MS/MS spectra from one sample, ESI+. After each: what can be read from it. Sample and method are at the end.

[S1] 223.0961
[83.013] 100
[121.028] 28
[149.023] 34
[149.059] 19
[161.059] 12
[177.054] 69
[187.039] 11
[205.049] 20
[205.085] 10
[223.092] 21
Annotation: Ion formula C12H15O4+; adduct and structure open. Confidence 1.00. RT = 3.2 min

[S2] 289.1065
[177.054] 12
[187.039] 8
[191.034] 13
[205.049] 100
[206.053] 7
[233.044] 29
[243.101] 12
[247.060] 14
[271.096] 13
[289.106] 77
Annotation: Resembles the [M+H]+ spectrum of alpha-Lapachone (CC1(C)CCC2=C(O1)C(=O)c1ccccc1C2=O, m/z 243.1016); the precursor differs by +CH2O2. Likely C16H16O5, observed as [M+H]+. The link is tentative. RT = 3.1 min

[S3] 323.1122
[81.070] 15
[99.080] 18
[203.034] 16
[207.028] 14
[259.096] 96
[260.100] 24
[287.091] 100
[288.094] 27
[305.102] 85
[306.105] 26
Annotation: Ion formula C16H19O7+; adduct and structure open. Confidence 0.99. RT = 3.3 min

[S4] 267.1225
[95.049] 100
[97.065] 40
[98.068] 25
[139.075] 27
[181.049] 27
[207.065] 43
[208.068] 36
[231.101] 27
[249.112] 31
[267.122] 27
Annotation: Ion formula C14H19O5+; adduct and structure open. Confidence 0.99. RT = 3.6 min

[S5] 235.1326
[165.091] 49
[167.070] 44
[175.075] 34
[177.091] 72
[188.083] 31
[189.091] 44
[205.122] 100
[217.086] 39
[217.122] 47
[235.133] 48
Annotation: Ion formula C14H19O3+; adduct and structure open. May be an in-source fragment. Confidence 1.00. RT = 3.8 min

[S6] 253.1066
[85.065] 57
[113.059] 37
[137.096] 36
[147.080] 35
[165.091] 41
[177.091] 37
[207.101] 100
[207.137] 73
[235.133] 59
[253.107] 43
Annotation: Ion C13H17O5+, likely [M+H]+ of C13H16O5; structure open. Confidence 0.96. RT = 3.6 min

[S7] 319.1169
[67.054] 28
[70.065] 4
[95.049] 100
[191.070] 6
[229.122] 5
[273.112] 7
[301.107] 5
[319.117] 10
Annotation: Ion formula C17H19O6+; adduct and structure open. Confidence 1.00. RT = 3.8 min

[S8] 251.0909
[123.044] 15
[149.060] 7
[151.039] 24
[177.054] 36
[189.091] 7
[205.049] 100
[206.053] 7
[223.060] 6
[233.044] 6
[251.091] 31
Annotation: Ion C13H15O5+, likely [M+H]+ of C13H14O5; structure open. Confidence 0.84. RT = 3.3 min

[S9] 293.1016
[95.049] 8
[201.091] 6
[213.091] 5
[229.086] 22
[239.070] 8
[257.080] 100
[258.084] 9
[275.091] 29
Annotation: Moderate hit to Altenuene, C1(=O)OC2(C)CC(O)C(O)C=C2c2cc(OC)cc(O)c21; C15H16O6 as [M+H]+. The formula is firmer than the structure. Belongs to Benzopyrans. RT = 3.9 min

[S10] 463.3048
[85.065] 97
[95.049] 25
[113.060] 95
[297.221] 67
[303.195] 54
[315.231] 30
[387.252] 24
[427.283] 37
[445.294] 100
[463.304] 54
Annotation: Ion formula C27H43O6+; adduct and structure open. Confidence 1.00. RT = 3.7 min

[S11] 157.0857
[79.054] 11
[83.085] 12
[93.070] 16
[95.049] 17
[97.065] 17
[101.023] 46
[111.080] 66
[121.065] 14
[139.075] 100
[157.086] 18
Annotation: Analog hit: Terrein | CC=CC1=CC(=O)C(O)C1O | [M+H]+ | delta +2.0157 | +H2. Formula C8H12O3, [M+H]+. Reads as two more hydrogens (a reduced form). The scaffold is a hypothesis. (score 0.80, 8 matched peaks). RT = 3.3 min

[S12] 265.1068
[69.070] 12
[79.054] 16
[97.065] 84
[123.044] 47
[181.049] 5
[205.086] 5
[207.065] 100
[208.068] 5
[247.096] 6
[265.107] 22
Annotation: Ion formula C14H17O5+; adduct and structure open. Confidence 1.00. RT = 3.7 min

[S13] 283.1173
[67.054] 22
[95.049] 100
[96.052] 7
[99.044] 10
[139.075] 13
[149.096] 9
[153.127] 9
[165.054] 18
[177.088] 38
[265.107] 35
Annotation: Ion C14H19O6+, likely [M+H]+ of C14H18O6; structure open. Confidence 0.94. RT = 3.9 min

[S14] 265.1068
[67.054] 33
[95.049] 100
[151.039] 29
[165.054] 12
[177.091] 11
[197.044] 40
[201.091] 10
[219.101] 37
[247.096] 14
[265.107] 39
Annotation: Ion formula C14H17O5+; adduct and structure open. Confidence 1.00. RT = 3.8 min

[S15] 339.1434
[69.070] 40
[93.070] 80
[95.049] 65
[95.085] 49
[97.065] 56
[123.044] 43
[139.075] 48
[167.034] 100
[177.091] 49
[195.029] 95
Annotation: Ion C17H23O7+, likely [M+H]+ of C17H22O7; structure open. Confidence 1.00. RT = 3.1 min

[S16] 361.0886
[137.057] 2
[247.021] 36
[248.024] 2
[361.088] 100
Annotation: Ion formula C16H18NaO8+; adduct and structure open. Confidence 0.96. RT = 3.5 min.
Chance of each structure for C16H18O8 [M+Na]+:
0.08 Phomopsinin B, COC(=O)c1cc(OC)c2c(c1O)OCC(C(O)CC(C)=O)C2=O
0.06 COC(=O)c1cc(OC)c(O)c2c1C(=O)C(C(O)CC(C)=O)CO2
0.04 COc1cc(OC)c2c(c1O)C(=O)OCC(C(O)CC(C)=O)C2=O (in silico)
0.82 something else

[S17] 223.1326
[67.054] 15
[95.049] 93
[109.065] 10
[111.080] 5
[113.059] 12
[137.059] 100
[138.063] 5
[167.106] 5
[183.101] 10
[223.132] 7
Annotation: Ion formula C13H19O3+; adduct and structure open. Confidence 1.00. RT = 3.9 min

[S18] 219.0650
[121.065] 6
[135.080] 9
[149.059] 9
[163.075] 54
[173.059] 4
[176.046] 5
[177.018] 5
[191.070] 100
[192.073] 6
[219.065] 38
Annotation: Ion formula C12H11O4+; adduct and structure open. Confidence 1.00. RT = 3.3 min

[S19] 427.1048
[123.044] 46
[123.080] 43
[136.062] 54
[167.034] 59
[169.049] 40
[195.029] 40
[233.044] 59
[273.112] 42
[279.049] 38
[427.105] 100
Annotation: Ion C19H23O9S+, likely [M+H]+ of C19H22O9S; structure open. Confidence 0.97. RT = 3.6 min.
Chance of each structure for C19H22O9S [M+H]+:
0.20 Cyclosulfoxicurvularin, CC1CCCC2C(C(=O)c3c(O)cc(O)cc3CC(=O)O1)C(O)(C(=O)O)C[S+]2[O-]
0.80 something else

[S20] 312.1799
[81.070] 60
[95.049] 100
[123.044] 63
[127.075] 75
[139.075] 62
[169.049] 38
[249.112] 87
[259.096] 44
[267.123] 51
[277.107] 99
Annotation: Ion C16H26NO5+, likely [M+NH4]+ of C16H22O5; structure open. Confidence 0.99. RT = 3.7 min

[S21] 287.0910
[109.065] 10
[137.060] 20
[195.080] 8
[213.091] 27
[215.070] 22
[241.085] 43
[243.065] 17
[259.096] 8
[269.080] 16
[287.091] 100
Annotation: Ion formula C16H15O5+; adduct and structure open. Confidence 1.00. RT = 3.7 min.
Chance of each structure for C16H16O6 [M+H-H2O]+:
0.10 Coryoctalactone E, CC(O)CC=CC1=CC(=O)c2c(O)cc(O)cc2CC(=O)O1
0.90 something else

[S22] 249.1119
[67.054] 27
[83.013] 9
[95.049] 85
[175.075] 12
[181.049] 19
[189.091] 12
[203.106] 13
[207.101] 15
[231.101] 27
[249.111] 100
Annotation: Ion formula C14H17O4+; adduct and structure open. Confidence 1.00. RT = 3.8 min

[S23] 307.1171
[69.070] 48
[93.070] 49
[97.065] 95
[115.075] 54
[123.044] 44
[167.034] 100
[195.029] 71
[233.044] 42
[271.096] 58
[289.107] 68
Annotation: Ion formula C16H19O6+; adduct and structure open. Confidence 1.00. RT = 3.7 min

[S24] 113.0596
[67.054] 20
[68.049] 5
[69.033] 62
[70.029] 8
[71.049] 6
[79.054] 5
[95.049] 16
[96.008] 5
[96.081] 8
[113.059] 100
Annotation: Ion formula C6H9O2+; adduct and structure open. Confidence 1.00. RT = 3.2 min.
Chance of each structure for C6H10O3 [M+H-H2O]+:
0.14 (Hydroxyethyl)methacrylate, C=C(C)C(=O)OCCO
0.86 something else

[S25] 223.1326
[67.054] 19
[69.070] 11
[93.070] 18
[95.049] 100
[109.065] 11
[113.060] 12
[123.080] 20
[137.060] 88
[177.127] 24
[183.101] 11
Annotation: Ion formula C13H19O3+; adduct and structure open. Confidence 1.00. RT = 3.7 min

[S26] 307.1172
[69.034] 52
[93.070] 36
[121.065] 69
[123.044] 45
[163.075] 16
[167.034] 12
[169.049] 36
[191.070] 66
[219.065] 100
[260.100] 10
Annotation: Ion formula probably C16H19O6+. Confidence 0.81. RT = 3.3 min

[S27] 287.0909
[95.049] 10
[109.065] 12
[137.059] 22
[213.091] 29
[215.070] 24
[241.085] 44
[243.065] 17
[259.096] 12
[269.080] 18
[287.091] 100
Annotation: Ion formula C16H15O5+; adduct and structure open. Confidence 1.00. RT = 3.5 min.
Chance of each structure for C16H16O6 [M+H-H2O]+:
0.10 Coryoctalactone E, CC(O)CC=CC1=CC(=O)c2c(O)cc(O)cc2CC(=O)O1
0.90 something else

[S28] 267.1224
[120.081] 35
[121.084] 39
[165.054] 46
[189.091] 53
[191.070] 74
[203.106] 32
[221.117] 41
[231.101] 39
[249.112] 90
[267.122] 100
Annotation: Precursor ion composition C14H19O5+; no structure assigned. RT = 3.2 min

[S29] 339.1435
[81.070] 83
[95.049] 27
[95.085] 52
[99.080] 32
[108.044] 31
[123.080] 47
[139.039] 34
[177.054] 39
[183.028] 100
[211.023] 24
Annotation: Ion C17H23O7+, likely [M+H]+ of C17H22O7; structure open. Confidence 1.00. RT = 3.9 min

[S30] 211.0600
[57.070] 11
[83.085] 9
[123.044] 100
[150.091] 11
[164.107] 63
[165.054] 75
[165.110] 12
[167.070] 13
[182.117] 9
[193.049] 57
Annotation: Ion C10H11O5+, likely [M+H]+ of C10H10O5; structure open. Confidence 0.95. RT = 3.8 min

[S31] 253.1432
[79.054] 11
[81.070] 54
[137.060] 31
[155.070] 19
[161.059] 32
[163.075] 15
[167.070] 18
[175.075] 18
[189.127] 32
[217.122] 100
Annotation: Ion C14H21O4+, likely [M+H]+ of C14H20O4; structure open. Confidence 0.97. RT = 3.8 min

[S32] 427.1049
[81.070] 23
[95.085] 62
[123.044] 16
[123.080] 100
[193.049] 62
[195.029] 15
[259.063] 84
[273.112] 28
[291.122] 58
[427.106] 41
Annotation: Ion formula C19H23O9S+; adduct and structure open. Confidence 0.99. RT = 3.1 min

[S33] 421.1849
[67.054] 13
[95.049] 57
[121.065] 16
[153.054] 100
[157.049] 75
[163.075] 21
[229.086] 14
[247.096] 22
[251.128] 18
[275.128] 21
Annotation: Ion C22H29O8+, likely [M+H]+ of C22H28O8; structure open. Confidence 0.77. RT = 3.9 min

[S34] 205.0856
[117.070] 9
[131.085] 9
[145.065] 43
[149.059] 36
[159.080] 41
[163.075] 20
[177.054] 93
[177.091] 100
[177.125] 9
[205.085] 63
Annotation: Ion formula C12H13O3+; adduct and structure open. Confidence 1.00. RT = 3.3 min

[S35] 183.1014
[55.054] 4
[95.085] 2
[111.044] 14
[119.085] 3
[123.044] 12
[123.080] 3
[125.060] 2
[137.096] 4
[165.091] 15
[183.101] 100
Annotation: Ion formula C10H15O3+; adduct and structure open. Confidence 1.00. RT = 3.3 min

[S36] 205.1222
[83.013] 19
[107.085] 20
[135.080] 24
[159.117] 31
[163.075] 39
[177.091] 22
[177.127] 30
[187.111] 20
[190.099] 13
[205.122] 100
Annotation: Ion formula C13H17O2+; adduct and structure open. Confidence 1.00. RT = 3.7 min

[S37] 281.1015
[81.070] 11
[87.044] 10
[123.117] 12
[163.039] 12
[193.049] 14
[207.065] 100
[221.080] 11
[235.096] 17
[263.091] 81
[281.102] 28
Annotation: Ion formula C14H17O6+; adduct and structure open. Confidence 0.99. RT = 3.2 min

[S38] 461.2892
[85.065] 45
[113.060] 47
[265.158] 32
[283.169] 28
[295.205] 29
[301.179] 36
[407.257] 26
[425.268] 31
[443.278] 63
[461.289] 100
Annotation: Ion formula C27H41O6+; adduct and structure open. Class: Steroids and steroid derivatives. Confidence 1.00. RT = 3.8 min

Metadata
Source given for the study: Alternaria
Mass spectrometer: Q Exactive
Study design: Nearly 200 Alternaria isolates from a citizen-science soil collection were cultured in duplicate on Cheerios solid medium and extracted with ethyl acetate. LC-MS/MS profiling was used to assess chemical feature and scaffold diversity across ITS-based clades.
Time: 3 weeks
Extract: ethyl acetate
Method: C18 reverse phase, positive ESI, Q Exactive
Material: fungal culture extract
Study: Chemical and Genetic Fungal Diversity
Accession: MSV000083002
